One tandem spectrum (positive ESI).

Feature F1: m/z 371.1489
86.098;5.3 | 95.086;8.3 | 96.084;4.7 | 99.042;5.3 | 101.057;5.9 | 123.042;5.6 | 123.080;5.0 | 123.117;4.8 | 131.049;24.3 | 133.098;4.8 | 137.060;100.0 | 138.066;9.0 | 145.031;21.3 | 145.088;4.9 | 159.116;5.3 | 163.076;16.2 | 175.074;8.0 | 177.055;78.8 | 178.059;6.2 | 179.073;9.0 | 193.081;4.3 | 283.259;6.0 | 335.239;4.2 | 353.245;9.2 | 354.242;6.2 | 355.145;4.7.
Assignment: Ion formula C21H23O6+; adduct and structure open. RT 0.6 min.
Peak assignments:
177.055 C10H9O3+
175.074 C11H11O2+
159.116 C12H15+
137.060 C8H9O2+
131.049 C9H7O+
123.117 C9H15+
123.080 C8H11O+
95.086 C7H11+

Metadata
Organism or sample type: Homo sapiens
Acquired on: 6520 Quadrupole Time-of-Flight LC/MS
Preparation in this study: Curcumin incubated with human liver microsomes in vitro; analysed by LC-QTOF MS on an Agilent 6520.
Study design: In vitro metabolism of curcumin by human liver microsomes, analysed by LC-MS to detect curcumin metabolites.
Material: human liver microsomes
Setting: in vitro incubation
Treatment: curcumin
Project: curcumin metabolite by human liver microsomes in vitro
Accession: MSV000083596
